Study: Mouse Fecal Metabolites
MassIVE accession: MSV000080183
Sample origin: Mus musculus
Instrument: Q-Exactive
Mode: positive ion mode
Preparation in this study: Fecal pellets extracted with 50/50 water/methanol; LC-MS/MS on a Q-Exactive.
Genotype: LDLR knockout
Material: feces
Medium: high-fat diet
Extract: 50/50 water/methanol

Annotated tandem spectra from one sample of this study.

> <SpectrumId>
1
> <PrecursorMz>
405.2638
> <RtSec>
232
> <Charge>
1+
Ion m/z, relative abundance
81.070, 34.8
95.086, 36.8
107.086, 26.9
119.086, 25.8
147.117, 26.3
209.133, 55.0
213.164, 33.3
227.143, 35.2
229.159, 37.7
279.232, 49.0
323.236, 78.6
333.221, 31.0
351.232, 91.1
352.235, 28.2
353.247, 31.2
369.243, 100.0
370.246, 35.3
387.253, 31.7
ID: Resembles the [M+H]+ spectrum of 12-Ketolithocholic acid (CC(CCC(=O)O)C1CCC2C3CCC4CC(O)CCC4(C)C3CC(=O)C12C, m/z 391.2843); the precursor differs by +O -H2. 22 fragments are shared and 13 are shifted. Formula C24H36O5, [M+H]+. Treat the relationship as a lead only.
Peaks:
- 81.070 = C6H9+
- 95.086 = C7H11+
- 107.086 = C8H11+
- 119.086 = C9H11+
- 147.117 = C11H15+
- 209.133 = C16H17+ (loss of C8H20O5)
- 213.164 = C16H21+ (loss of C8H16O5)
- 227.143 = C16H19O+ (loss of C8H18O4)
- 229.159 = C16H21O+ (loss of C8H16O4)
- 323.236 = C23H31O+ (loss of CH6O4)
- 333.221 = C24H29O+ (loss of H8O4)
- 351.232 = C24H31O2+ (loss of 3 H2O)
- 369.243 = C24H33O3+ (loss of 2 H2O)
- 387.253 = C24H35O4+ (loss of H2O)

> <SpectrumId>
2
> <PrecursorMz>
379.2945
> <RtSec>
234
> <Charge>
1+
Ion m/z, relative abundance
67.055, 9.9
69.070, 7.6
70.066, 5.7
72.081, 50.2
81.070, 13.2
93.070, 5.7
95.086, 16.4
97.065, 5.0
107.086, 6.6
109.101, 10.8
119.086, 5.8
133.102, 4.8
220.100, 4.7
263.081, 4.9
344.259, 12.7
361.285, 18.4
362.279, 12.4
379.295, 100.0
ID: C22H39N2O3+; most likely C22H38N2O3 as [M+H]+. No structure assigned. Confidence 0.80.
Peaks:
- 67.055 = C5H7+
- 69.070 = C5H9+
- 70.066 = C4H8N+
- 72.081 = C4H10N+
- 81.070 = C6H9+
- 93.070 = C7H9+
- 95.086 = C7H11+
- 97.065 = C6H9O+
- 107.086 = C8H11+
- 109.101 = C8H13+
- 119.086 = C9H11+
- 133.102 = C10H13+
- 344.259 = C22H34NO2+ (loss of H2O + NH3)
- 361.285 = C22H37N2O2+ (loss of H2O)
- 379.295 = C22H39N2O3+ precursor

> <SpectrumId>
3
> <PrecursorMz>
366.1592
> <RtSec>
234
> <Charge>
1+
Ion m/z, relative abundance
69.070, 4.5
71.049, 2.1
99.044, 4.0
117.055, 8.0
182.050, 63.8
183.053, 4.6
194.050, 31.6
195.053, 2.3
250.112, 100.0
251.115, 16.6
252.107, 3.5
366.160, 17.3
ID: C16H24N5O3S+; most likely C16H23N5O3S as [M+H]+. No structure assigned. Likely class: Purine nucleosides. Confidence 0.94.
Peaks:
- 69.070 = C5H9+
- 117.055 = C5H9O3+
- 182.050 = C6H8N5S+ (loss of C10H16O3)
- 194.050 = C7H8N5S+ (loss of C9H16O3)
- 250.112 = C11H16N5S+ (loss of C5H8O3)
- 366.160 = C16H24N5O3S+ precursor
Ranked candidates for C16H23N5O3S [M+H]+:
- CSc1nc(NCC=C(C)C)c2ncn(C3CC(O)C(CO)O3)c2n1 (in silico) (19%)
- other (81%)

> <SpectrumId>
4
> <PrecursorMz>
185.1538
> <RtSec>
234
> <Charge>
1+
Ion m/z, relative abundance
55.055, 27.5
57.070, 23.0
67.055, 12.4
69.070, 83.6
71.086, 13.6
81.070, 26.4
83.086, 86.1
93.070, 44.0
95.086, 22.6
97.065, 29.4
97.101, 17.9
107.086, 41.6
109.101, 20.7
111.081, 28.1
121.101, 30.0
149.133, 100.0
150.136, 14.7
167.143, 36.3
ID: Ion formula C11H21O2+; adduct and structure open. Confidence 1.00.
Peaks:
- 55.055 = C4H7+ (loss of C7H14O2)
- 57.070 = C4H9+ (loss of C7H12O2)
- 67.055 = C5H7+ (loss of C6H14O2)
- 69.070 = C5H9+ (loss of C6H12O2)
- 71.086 = C5H11+ (loss of C6H10O2)
- 81.070 = C6H9+ (loss of C5H12O2)
- 83.086 = C6H11+ (loss of C5H10O2)
- 93.070 = C7H9+ (loss of C4H12O2)
- 95.086 = C7H11+ (loss of C4H10O2)
- 97.065 = C6H9O+ (loss of C5H12O)
- 97.101 = C7H13+ (loss of C4H8O2)
- 107.086 = C8H11+ (loss of C3H10O2)
- 109.101 = C8H13+ (loss of C3H8O2)
- 111.081 = C7H11O+ (loss of C4H10O)
- 149.133 = C11H17+ (loss of 2 H2O)
- 167.143 = C11H19O+ (loss of H2O)

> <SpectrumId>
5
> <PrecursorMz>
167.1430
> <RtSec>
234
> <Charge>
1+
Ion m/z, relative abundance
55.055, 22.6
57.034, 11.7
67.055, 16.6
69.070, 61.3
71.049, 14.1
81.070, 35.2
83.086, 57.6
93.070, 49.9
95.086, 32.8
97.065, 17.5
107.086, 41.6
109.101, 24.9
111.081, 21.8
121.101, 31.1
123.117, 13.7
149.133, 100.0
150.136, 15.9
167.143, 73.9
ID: Level 3: related to the [M+H-2H2O]+ ion of 12-Hydroxy lauric acid, O=C(O)CCCCCCCCCCCO, with -CH2 (-14.0157 Da). (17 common, 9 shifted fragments) Ion formula C11H19O+. The scaffold is a hypothesis. May be an in-source fragment of 4.
Peaks:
- 55.055 = C4H7+ (loss of C7H12O)
- 57.034 = C3H5O+ (loss of C8H14)
- 67.055 = C5H7+ (loss of C6H12O)
- 69.070 = C5H9+ (loss of C6H10O)
- 71.049 = C4H7O+ (loss of C7H12)
- 81.070 = C6H9+ (loss of C5H10O)
- 83.086 = C6H11+ (loss of C5H8O)
- 93.070 = C7H9+ (loss of C4H10O)
- 95.086 = C7H11+ (loss of C4H8O)
- 97.065 = C6H9O+ (loss of C5H10)
- 107.086 = C8H11+ (loss of C3H8O)
- 109.101 = C8H13+ (loss of C3H6O)
- 111.081 = C7H11O+ (loss of C4H8)
- 123.117 = C9H15+ (loss of C2H4O)
- 149.133 = C11H17+ (loss of H2O)
- 167.143 = C11H19O+ precursor

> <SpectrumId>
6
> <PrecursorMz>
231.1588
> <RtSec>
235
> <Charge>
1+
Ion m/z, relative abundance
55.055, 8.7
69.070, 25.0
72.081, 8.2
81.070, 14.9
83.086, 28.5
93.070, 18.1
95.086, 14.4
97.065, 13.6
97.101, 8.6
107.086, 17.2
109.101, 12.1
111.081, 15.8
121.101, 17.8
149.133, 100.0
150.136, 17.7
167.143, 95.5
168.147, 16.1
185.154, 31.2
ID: C12H23O4+; most likely C12H22O4 as [M+H]+. No structure assigned. Likely class: Fatty Acyls. Confidence 0.99.
Peaks:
- 55.055 = C4H7+ (loss of C8H16O4)
- 69.070 = C5H9+ (loss of C7H14O4)
- 81.070 = C6H9+ (loss of C6H14O4)
- 83.086 = C6H11+ (loss of C6H12O4)
- 93.070 = C7H9+ (loss of C5H14O4)
- 95.086 = C7H11+ (loss of C5H12O4)
- 97.065 = C6H9O+ (loss of C6H14O3)
- 97.101 = C7H13+ (loss of C5H10O4)
- 107.086 = C8H11+ (loss of C4H12O4)
- 109.101 = C8H13+ (loss of C4H10O4)
- 111.081 = C7H11O+ (loss of C5H12O3)
- 149.133 = C11H17+ (loss of CH6O4)
- 167.143 = C11H19O+ (loss of CH2O2 + H2O)
- 185.154 = C11H21O2+ (loss of CH2O2)
Ranked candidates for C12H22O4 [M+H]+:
- Dodecanedioic acid, O=C(O)CCCCCCCCCCC(=O)O (40%)
- other (60%)

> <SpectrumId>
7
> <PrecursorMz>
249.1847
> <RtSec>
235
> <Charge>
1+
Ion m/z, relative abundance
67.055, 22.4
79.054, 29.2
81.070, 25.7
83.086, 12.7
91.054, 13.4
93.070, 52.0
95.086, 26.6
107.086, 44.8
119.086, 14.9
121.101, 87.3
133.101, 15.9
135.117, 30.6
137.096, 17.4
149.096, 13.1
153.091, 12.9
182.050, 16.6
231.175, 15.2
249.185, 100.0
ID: Ion formula C16H25O2+; adduct and structure open. Confidence 1.00.
Peaks:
- 67.055 = C5H7+ (loss of C11H18O2)
- 79.054 = C6H7+ (loss of C10H18O2)
- 81.070 = C6H9+ (loss of C10H16O2)
- 83.086 = C6H11+ (loss of C10H14O2)
- 91.054 = C7H7+ (loss of C9H18O2)
- 93.070 = C7H9+ (loss of C9H16O2)
- 95.086 = C7H11+ (loss of C9H14O2)
- 107.086 = C8H11+ (loss of C8H14O2)
- 119.086 = C9H11+ (loss of C7H14O2)
- 133.101 = C10H13+ (loss of C6H12O2)
- 135.117 = C10H15+ (loss of C6H10O2)
- 137.096 = C9H13O+ (loss of C7H12O)
- 149.096 = C10H13O+ (loss of C6H12O)
- 153.091 = C9H13O2+ (loss of C7H12)
- 231.175 = C16H23O+ (loss of H2O)
- 249.185 = C16H25O2+ precursor

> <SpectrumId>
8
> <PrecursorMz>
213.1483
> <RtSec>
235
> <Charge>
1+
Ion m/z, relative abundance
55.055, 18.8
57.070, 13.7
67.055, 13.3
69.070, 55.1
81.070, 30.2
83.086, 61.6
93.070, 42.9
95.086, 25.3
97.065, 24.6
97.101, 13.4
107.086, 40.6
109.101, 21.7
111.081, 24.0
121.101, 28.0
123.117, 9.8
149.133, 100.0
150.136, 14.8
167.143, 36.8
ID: Ion formula C12H21O3+; adduct and structure open. Confidence 1.00.
Peaks:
- 55.055 = C4H7+ (loss of C8H14O3)
- 57.070 = C4H9+ (loss of C8H12O3)
- 67.055 = C5H7+ (loss of C7H14O3)
- 69.070 = C5H9+ (loss of C7H12O3)
- 81.070 = C6H9+ (loss of C6H12O3)
- 83.086 = C6H11+ (loss of C6H10O3)
- 93.070 = C7H9+ (loss of C5H12O3)
- 95.086 = C7H11+ (loss of C5H10O3)
- 97.065 = C6H9O+ (loss of C6H12O2)
- 97.101 = C7H13+ (loss of C5H8O3)
- 107.086 = C8H11+ (loss of C4H10O3)
- 109.101 = C8H13+ (loss of C4H8O3)
- 111.081 = C7H11O+ (loss of C5H10O2)
- 123.117 = C9H15+ (loss of C3H6O3)
- 149.133 = C11H17+ (loss of CH2O2 + H2O)
- 167.143 = C11H19O+ (loss of CH2O2)

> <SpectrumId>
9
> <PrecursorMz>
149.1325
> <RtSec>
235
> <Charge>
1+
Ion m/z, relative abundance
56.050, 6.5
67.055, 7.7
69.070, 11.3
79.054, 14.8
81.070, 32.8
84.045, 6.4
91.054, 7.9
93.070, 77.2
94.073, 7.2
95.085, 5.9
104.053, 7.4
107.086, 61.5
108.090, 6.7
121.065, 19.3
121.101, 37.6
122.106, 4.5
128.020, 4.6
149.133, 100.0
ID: Ion formula C11H17+; adduct and structure open. Confidence 1.00. Co-elutes with 4, which gives this ion as a fragment: possibly formed in the source.
Peaks:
- 67.055 = C5H7+ (loss of C6H10)
- 69.070 = C5H9+ (loss of C6H8)
- 79.054 = C6H7+ (loss of C5H10)
- 81.070 = C6H9+ (loss of C5H8)
- 91.054 = C7H7+ (loss of C4H10)
- 93.070 = C7H9+ (loss of C4H8)
- 95.085 = C7H11+ (loss of C4H6)
- 107.086 = C8H11+ (loss of C3H6)
- 149.133 = C11H17+ precursor

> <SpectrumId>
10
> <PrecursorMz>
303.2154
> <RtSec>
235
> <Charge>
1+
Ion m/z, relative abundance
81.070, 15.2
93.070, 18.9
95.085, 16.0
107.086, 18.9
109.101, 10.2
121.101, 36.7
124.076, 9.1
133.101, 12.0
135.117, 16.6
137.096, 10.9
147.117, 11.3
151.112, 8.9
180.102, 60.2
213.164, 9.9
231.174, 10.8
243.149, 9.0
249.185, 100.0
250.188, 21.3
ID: C16H31O5+; most likely C16H30O5 as [M+H]+. No structure assigned. Likely class: Fatty Acyls. Confidence 0.97.
Peaks:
- 81.070 = C6H9+
- 93.070 = C7H9+
- 95.085 = C7H11+
- 107.086 = C8H11+ (loss of C8H20O5)
- 109.101 = C8H13+ (loss of C8H18O5)
- 133.101 = C10H13+ (loss of C6H18O5)
- 135.117 = C10H15+ (loss of C6H16O5)
- 137.096 = C9H13O+ (loss of C7H18O4)
- 147.117 = C11H15+ (loss of C5H16O5)
- 151.112 = C10H15O+ (loss of C6H16O4)
- 213.164 = C16H21+ (loss of H10O5)
- 231.174 = C16H23O+ (loss of H8O4)
- 249.185 = C16H25O2+ (loss of 3 H2O)

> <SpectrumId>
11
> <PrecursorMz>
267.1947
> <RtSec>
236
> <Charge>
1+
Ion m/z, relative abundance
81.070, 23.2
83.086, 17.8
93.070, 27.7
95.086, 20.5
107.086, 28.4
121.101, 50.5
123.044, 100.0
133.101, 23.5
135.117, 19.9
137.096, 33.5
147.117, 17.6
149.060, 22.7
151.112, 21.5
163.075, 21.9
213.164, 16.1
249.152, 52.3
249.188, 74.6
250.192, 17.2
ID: Ion formula C16H27O3+; adduct and structure open. Confidence 0.99.
Peaks:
- 81.070 = C6H9+ (loss of C10H18O3)
- 83.086 = C6H11+ (loss of C10H16O3)
- 93.070 = C7H9+ (loss of C9H18O3)
- 95.086 = C7H11+ (loss of C9H16O3)
- 107.086 = C8H11+ (loss of C8H16O3)
- 123.044 = C7H7O2+ (loss of C9H20O)
- 133.101 = C10H13+ (loss of C6H14O3)
- 135.117 = C10H15+ (loss of C6H12O3)
- 137.096 = C9H13O+ (loss of C7H14O2)
- 147.117 = C11H15+ (loss of C5H12O3)
- 151.112 = C10H15O+ (loss of C6H12O2)
- 213.164 = C16H21+ (loss of 3 H2O)

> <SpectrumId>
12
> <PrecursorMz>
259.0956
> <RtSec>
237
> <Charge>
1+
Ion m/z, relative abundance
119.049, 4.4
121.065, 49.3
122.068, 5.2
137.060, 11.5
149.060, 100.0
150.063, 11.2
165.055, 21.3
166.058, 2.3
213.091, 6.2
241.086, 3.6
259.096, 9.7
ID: C15H14O4, seen as [M+H]+; assigned to O-Desmethylangolensin, CC(C(=O)c1ccc(O)cc1O)c1ccc(O)cc1. Likely class: Stilbenes. Confidence 0.97.
Peaks:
- 119.049 = C8H7O+ (loss of C7H8O3)
- 121.065 = C8H9O+ from *C(C)c1ccc(O)cc1
- 137.060 = C8H9O2+ (loss of C7H6O2)
- 149.060 = C9H9O2+ from *C(=O)C(C)c1ccc(O)cc1
- 165.055 = C9H9O3+ from *C(C)C(=O)c1ccc(O)cc1O
- 213.091 = C14H13O2+ (loss of CH2O2)
- 259.096 = C15H15O4+ precursor
Ranked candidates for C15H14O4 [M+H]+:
- O-Desmethylangolensin, CC(C(=O)c1ccc(O)cc1O)c1ccc(O)cc1 (97%)
- other (3%)

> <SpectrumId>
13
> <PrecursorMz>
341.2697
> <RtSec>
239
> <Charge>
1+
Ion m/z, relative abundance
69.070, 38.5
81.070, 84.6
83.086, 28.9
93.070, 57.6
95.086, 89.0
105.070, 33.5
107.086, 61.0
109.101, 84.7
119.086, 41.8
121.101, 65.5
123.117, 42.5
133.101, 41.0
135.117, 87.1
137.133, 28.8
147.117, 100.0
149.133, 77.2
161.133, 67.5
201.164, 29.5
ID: Ion formula C20H37O4+; adduct and structure open. Confidence 1.00.
Peaks:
- 69.070 = C5H9+
- 81.070 = C6H9+
- 83.086 = C6H11+
- 93.070 = C7H9+
- 95.086 = C7H11+
- 105.070 = C8H9+
- 107.086 = C8H11+
- 109.101 = C8H13+
- 119.086 = C9H11+
- 123.117 = C9H15+
- 133.101 = C10H13+
- 135.117 = C10H15+
- 137.133 = C10H17+
- 147.117 = C11H15+ (loss of C9H22O4)
- 149.133 = C11H17+ (loss of C9H20O4)
- 161.133 = C12H17+ (loss of C8H20O4)

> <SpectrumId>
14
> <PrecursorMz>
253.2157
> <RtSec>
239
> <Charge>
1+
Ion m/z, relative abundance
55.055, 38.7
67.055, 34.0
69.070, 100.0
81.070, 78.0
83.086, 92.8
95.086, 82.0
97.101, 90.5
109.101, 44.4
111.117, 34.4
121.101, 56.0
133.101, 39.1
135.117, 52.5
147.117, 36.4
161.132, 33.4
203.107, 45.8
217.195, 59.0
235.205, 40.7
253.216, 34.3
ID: Ion formula C16H29O2+; adduct and structure open. Likely class: Fatty Acyls. Confidence 1.00.
Peaks:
- 55.055 = C4H7+ (loss of C12H22O2)
- 67.055 = C5H7+ (loss of C11H22O2)
- 69.070 = C5H9+ (loss of C11H20O2)
- 81.070 = C6H9+ (loss of C10H20O2)
- 83.086 = C6H11+ (loss of C10H18O2)
- 95.086 = C7H11+ (loss of C9H18O2)
- 97.101 = C7H13+ (loss of C9H16O2)
- 109.101 = C8H13+ (loss of C8H16O2)
- 111.117 = C8H15+ (loss of C8H14O2)
- 133.101 = C10H13+ (loss of C6H16O2)
- 135.117 = C10H15+ (loss of C6H14O2)
- 217.195 = C16H25+ (loss of 2 H2O)
- 235.205 = C16H27O+ (loss of H2O)
- 253.216 = C16H29O2+ precursor

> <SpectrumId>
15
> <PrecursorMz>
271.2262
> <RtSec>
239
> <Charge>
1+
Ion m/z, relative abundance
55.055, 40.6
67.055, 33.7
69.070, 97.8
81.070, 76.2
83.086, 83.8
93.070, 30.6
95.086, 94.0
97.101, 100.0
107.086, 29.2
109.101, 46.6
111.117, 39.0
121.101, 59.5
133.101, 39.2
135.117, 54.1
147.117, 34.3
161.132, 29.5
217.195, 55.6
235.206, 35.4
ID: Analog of FA 16:1; mass difference +15.9949, +O. (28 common, 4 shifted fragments) Likely C16H30O3, observed as [M+H]+. Most simply an extra oxygen (hydroxylated or oxidized form), position undetermined. The link is tentative.
Peaks:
- 55.055 = C4H7+
- 67.055 = C5H7+
- 69.070 = C5H9+
- 81.070 = C6H9+ (loss of C10H22O3)
- 83.086 = C6H11+ (loss of C10H20O3)
- 93.070 = C7H9+ (loss of C9H22O3)
- 95.086 = C7H11+ (loss of C9H20O3)
- 97.101 = C7H13+ (loss of C9H18O3)
- 107.086 = C8H11+ (loss of C8H20O3)
- 109.101 = C8H13+ (loss of C8H18O3)
- 111.117 = C8H15+ (loss of C8H16O3)
- 135.117 = C10H15+ (loss of C6H16O3)
- 235.206 = C16H27O+ (loss of 2 H2O)

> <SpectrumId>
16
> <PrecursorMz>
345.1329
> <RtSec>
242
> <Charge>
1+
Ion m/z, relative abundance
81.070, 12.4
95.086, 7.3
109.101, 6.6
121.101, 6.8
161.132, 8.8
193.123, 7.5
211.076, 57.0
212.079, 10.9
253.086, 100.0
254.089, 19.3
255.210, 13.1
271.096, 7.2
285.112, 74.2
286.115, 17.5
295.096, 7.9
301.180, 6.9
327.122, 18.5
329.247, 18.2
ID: C19H21O6+; most likely C19H20O6 as [M+H]+. No structure assigned. Confidence 0.92.
Peaks:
- 81.070 = C6H9+
- 95.086 = C7H11+
- 109.101 = C8H13+
- 161.132 = C12H17+ (loss of C7H4O6)
- 193.123 = C12H17O2+ (loss of C7H4O4)
- 211.076 = C14H11O2+ (loss of C5H10O4)
- 253.086 = C16H13O3+ (loss of C3H8O3)
- 271.096 = C16H15O4+ (loss of C3H6O2)
- 285.112 = C17H17O4+ (loss of C2H4O2)
- 295.096 = C18H15O4+ (loss of CH6O2)
- 327.122 = C19H19O5+ (loss of H2O)

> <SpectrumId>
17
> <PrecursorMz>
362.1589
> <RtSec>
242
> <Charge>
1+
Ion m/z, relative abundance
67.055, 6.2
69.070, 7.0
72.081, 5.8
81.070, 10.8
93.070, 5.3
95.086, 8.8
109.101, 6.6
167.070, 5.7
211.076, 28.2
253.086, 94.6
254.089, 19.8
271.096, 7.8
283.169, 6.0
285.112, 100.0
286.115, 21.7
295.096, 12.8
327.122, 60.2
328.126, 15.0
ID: C19H24NO6+; most likely C19H20O6 as [M+NH4]+. No structure assigned. Confidence 0.96.
Peaks:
- 67.055 = C5H7+
- 69.070 = C5H9+
- 81.070 = C6H9+
- 93.070 = C7H9+
- 95.086 = C7H11+
- 109.101 = C8H13+
- 167.070 = C9H11O3+ (loss of C10H13NO3)
- 211.076 = C14H11O2+ (loss of C5H13NO4)
- 253.086 = C16H13O3+ (loss of C3H11NO3)
- 271.096 = C16H15O4+ (loss of C3H9NO2)
- 285.112 = C17H17O4+ (loss of C2H7NO2)
- 295.096 = C18H15O4+ (loss of CH9NO2)
- 327.122 = C19H19O5+ (loss of H2O + NH3)

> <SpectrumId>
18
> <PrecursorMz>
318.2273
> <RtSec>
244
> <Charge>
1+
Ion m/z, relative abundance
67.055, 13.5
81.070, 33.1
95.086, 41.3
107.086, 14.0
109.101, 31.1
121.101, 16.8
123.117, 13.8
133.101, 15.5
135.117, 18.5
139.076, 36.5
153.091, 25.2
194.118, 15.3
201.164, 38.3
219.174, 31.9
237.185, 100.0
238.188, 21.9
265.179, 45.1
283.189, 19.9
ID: C16H32NO5+; most likely C16H28O5 as [M+NH4]+. No structure assigned. Confidence 0.98.
Peaks:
- 67.055 = C5H7+
- 81.070 = C6H9+
- 95.086 = C7H11+
- 107.086 = C8H11+
- 109.101 = C8H13+
- 123.117 = C9H15+ (loss of C7H17NO5)
- 133.101 = C10H13+ (loss of C6H19NO5)
- 135.117 = C10H15+ (loss of C6H17NO5)
- 139.076 = C8H11O2+ (loss of C8H21NO3)
- 153.091 = C9H13O2+ (loss of C7H19NO3)
- 201.164 = C15H21+ (loss of CH11NO5)
- 219.174 = C15H23O+ (loss of CH9NO4)
- 237.185 = C15H25O2+ (loss of CH7NO3)
- 265.179 = C16H25O3+ (loss of 2 H2O + NH3)
- 283.189 = C16H27O4+ (loss of H2O + NH3)

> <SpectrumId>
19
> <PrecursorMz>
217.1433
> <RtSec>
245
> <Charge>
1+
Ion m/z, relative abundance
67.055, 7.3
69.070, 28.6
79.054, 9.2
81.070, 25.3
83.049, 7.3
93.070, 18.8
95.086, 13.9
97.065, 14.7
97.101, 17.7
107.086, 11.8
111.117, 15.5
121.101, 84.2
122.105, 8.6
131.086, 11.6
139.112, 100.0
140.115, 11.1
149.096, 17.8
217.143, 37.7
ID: [M+H]+ of 10-Methoxy-10-oxodecanoic acid (C11H20O4); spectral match. COC(=O)CCCCCCCCC(=O)O. Class: Organic acids and derivatives / Hydroxy acids and derivatives.
Peaks:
- 67.055 = C5H7+ (loss of C6H14O4)
- 69.070 = C5H9+ (loss of C6H12O4)
- 79.054 = C6H7+ (loss of C5H14O4)
- 81.070 = C6H9+ (loss of C5H12O4)
- 83.049 = C5H7O+ (loss of C6H14O3)
- 93.070 = C7H9+ (loss of C4H12O4)
- 95.086 = C7H11+ (loss of C4H10O4)
- 97.065 = C6H9O+ (loss of C5H12O3)
- 97.101 = C7H13+ (loss of C4H8O4)
- 107.086 = C8H11+ (loss of C3H10O4)
- 111.117 = C8H15+ (loss of C3H6O4)
- 131.086 = C10H11+ (loss of CH10O4)
- 139.112 = C9H15O+ (loss of C2H6O3)
- 149.096 = C10H13O+ (loss of CH8O3)
- 217.143 = C11H21O4+ precursor

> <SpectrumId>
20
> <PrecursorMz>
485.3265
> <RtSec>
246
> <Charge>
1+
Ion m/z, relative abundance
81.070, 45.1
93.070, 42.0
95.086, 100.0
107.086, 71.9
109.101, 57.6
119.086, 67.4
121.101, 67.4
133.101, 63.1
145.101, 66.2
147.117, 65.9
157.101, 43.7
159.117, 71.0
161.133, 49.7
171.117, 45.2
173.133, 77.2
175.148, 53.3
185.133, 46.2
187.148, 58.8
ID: Ion formula C30H45O5+; adduct and structure open. Likely class: Prenol lipids. Confidence 1.00.
Peaks:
- 81.070 = C6H9+
- 93.070 = C7H9+
- 95.086 = C7H11+
- 107.086 = C8H11+
- 109.101 = C8H13+
- 119.086 = C9H11+
- 133.101 = C10H13+
- 145.101 = C11H13+
- 147.117 = C11H15+
- 157.101 = C12H13+
- 159.117 = C12H15+
- 161.133 = C12H17+
- 171.117 = C13H15+
- 173.133 = C13H17+
- 175.148 = C13H19+
- 185.133 = C14H17+
- 187.148 = C14H19+

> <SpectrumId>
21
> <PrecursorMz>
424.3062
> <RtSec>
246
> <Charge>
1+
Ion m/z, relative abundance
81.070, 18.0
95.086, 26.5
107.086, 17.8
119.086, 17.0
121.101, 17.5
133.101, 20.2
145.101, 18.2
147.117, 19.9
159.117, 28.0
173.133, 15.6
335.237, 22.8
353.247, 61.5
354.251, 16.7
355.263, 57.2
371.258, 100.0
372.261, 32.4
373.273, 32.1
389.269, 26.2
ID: Ion formula C24H42NO5+; adduct and structure open. Likely class: Steroids and steroid derivatives. Confidence 0.98.
Peaks:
- 81.070 = C6H9+
- 95.086 = C7H11+
- 107.086 = C8H11+
- 119.086 = C9H11+
- 133.101 = C10H13+
- 145.101 = C11H13+
- 147.117 = C11H15+
- 159.117 = C12H15+
- 173.133 = C13H17+
- 335.237 = C24H31O+ (loss of H11NO4)
- 353.247 = C24H33O2+ (loss of H9NO3)
- 371.258 = C24H35O3+ (loss of 2 H2O + NH3)
- 389.269 = C24H37O4+ (loss of H2O + NH3)

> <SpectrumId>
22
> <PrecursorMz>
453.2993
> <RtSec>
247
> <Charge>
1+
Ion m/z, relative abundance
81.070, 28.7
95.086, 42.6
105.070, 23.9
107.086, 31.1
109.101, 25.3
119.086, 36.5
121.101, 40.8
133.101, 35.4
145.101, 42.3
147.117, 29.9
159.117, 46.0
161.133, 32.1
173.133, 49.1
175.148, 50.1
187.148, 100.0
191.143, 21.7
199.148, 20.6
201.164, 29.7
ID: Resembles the [M+H]+ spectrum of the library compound (CC1(C(=O)O)CCC2(C)CCC3(C)C(=C2C1)CC(=O)C1C2(C)CCC(=O)C(C)(C)C2CCC13C, m/z 469.3312); the precursor differs by -CH4. 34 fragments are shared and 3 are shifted. Formula C29H40O4, [M+H]+. The scaffold is a hypothesis.
Peaks:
- 81.070 = C6H9+
- 95.086 = C7H11+
- 105.070 = C8H9+
- 107.086 = C8H11+
- 109.101 = C8H13+
- 119.086 = C9H11+
- 133.101 = C10H13+
- 145.101 = C11H13+
- 147.117 = C11H15+
- 159.117 = C12H15+
- 161.133 = C12H17+
- 173.133 = C13H17+
- 175.148 = C13H19+
- 187.148 = C14H19+
- 199.148 = C15H19+

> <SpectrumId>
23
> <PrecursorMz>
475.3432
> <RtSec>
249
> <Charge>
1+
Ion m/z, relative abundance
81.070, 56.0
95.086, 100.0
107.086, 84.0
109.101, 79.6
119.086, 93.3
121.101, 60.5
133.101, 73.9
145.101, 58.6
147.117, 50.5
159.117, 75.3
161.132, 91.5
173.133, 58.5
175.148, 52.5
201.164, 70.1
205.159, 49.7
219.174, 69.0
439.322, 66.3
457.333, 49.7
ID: Ion formula C29H47O5+; adduct and structure open. Confidence 0.99.
Peaks:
- 81.070 = C6H9+
- 95.086 = C7H11+
- 107.086 = C8H11+
- 109.101 = C8H13+
- 119.086 = C9H11+
- 133.101 = C10H13+
- 145.101 = C11H13+
- 147.117 = C11H15+
- 159.117 = C12H15+
- 161.132 = C12H17+
- 173.133 = C13H17+
- 175.148 = C13H19+
- 201.164 = C15H21+
- 205.159 = C14H21O+
- 219.174 = C15H23O+
- 439.322 = C29H43O3+ (loss of 2 H2O)
- 457.333 = C29H45O4+ (loss of H2O)

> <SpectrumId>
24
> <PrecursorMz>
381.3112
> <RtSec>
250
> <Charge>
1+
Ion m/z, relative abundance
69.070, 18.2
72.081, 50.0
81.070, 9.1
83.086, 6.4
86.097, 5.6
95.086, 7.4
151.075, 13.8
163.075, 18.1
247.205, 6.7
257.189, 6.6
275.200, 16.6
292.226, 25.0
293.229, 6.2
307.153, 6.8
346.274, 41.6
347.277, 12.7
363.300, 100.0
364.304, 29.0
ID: C22H41N2O3+; most likely C22H40N2O3 as [M+H]+. No structure assigned. Confidence 0.93.
Peaks:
- 69.070 = C5H9+
- 72.081 = C4H10N+
- 81.070 = C6H9+
- 83.086 = C6H11+
- 86.097 = C5H12N+
- 95.086 = C7H11+
- 151.075 = C9H11O2+
- 163.075 = C10H11O2+
- 247.205 = C17H27O+ (loss of C5H14N2O2)
- 292.226 = C18H30NO2+ (loss of C4H11NO)
- 346.274 = C22H36NO2+ (loss of H2O + NH3)
- 363.300 = C22H39N2O2+ (loss of H2O)

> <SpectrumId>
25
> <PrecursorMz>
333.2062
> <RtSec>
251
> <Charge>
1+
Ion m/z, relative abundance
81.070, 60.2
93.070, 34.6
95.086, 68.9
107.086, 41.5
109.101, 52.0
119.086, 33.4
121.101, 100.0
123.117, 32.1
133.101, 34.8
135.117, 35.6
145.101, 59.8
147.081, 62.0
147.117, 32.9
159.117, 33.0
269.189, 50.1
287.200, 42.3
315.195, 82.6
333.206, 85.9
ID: Level 3: related to the [M+H]+ ion of 7-ethenyl-1,4a,7-trimethyl-6-oxo-2,3,4,8,8a,9,10,10a-octahydrophenanthrene-1-carboxylic acid, C=CC1(C)CC2CCC3C(C)(C(=O)O)CCCC3(C)C2=CC1=O, with +O (+15.9949 Da). 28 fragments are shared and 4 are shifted. Ion C20H29O4+, neutral C20H28O4. The formula is firmer than the structure.
Peaks:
- 81.070 = C6H9+
- 93.070 = C7H9+
- 95.086 = C7H11+
- 107.086 = C8H11+
- 109.101 = C8H13+
- 119.086 = C9H11+
- 123.117 = C9H15+
- 133.101 = C10H13+
- 135.117 = C10H15+ (loss of C10H14O4)
- 145.101 = C11H13+ (loss of C9H16O4)
- 147.081 = C10H11O+ (loss of C10H18O3)
- 147.117 = C11H15+ (loss of C9H14O4)
- 159.117 = C12H15+ (loss of C8H14O4)
- 269.189 = C19H25O+ (loss of CH2O2 + H2O)
- 287.200 = C19H27O2+ (loss of CH2O2)
- 333.206 = C20H29O4+ precursor

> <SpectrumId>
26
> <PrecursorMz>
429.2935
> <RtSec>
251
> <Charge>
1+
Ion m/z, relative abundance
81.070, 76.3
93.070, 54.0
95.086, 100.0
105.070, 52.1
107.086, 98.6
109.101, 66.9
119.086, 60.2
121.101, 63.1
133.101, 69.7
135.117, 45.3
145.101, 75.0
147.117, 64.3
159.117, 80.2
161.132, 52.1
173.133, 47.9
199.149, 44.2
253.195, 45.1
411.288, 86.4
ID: Formula only (level 4): ion C28H39F2O+; adduct uncertain.
Peaks:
- 81.070 = C6H9+
- 95.086 = C7H11+
- 109.101 = C8H13+
- 411.288 = C28H37F2+ (loss of H2O)

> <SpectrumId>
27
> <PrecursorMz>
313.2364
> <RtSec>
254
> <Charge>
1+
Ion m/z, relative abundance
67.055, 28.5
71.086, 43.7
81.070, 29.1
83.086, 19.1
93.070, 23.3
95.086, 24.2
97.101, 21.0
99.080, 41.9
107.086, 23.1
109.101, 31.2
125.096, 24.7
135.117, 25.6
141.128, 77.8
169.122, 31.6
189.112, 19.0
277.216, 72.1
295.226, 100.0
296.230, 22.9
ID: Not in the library, but it fragments like FA 18:2;O offset by +15.9949 = +O. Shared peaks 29, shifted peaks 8. That gives C18H32O4 ([M+H]+). The link is tentative.
Peaks:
- 67.055 = C5H7+
- 71.086 = C5H11+
- 81.070 = C6H9+
- 83.086 = C6H11+
- 93.070 = C7H9+
- 95.086 = C7H11+
- 97.101 = C7H13+
- 99.080 = C6H11O+
- 107.086 = C8H11+
- 109.101 = C8H13+
- 125.096 = C8H13O+ (loss of C10H20O3)
- 135.117 = C10H15+ (loss of C8H18O4)
- 169.122 = C10H17O2+ (loss of C8H16O2)
- 277.216 = C18H29O2+ (loss of 2 H2O)
- 295.226 = C18H31O3+ (loss of H2O)

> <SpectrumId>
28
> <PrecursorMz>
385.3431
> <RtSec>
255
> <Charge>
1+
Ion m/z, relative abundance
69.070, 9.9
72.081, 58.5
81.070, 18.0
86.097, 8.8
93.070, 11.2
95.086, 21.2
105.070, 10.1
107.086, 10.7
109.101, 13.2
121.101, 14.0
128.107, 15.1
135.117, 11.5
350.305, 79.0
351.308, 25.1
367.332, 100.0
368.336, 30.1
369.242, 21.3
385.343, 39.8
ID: C22H45N2O3+; most likely C22H44N2O3 as [M+H]+. No structure assigned. Confidence 0.95.
Peaks:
- 69.070 = C5H9+
- 72.081 = C4H10N+
- 81.070 = C6H9+
- 86.097 = C5H12N+
- 93.070 = C7H9+
- 95.086 = C7H11+
- 105.070 = C8H9+
- 107.086 = C8H11+
- 109.101 = C8H13+
- 128.107 = C7H14NO+
- 135.117 = C10H15+
- 350.305 = C22H40NO2+ (loss of H2O + NH3)
- 367.332 = C22H43N2O2+ (loss of H2O)
- 385.343 = C22H45N2O3+ precursor

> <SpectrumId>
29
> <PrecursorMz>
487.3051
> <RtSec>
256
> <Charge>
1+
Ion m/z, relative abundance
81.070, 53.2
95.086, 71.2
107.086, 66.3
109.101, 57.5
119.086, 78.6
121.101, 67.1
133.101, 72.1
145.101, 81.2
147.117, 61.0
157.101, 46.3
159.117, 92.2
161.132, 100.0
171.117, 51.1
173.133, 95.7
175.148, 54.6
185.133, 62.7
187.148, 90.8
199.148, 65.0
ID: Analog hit: ilexgeninA | CC1CCC2(C(=O)O)CCC3(C)C(=CCC4C5(C)CCC(O)C(C)(C(=O)O)C5CCC43C)C2C1(C)O | [M+H]+ | delta -16.0313 | -CH4. (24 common, 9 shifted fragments) Likely C29H42O6, observed as [M+H]+. The link is tentative.
Peaks:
- 81.070 = C6H9+
- 95.086 = C7H11+
- 107.086 = C8H11+
- 109.101 = C8H13+
- 119.086 = C9H11+
- 133.101 = C10H13+
- 145.101 = C11H13+
- 147.117 = C11H15+
- 157.101 = C12H13+
- 159.117 = C12H15+
- 161.132 = C12H17+
- 171.117 = C13H15+
- 173.133 = C13H17+
- 175.148 = C13H19+
- 185.133 = C14H17+
- 187.148 = C14H19+
- 199.148 = C15H19+
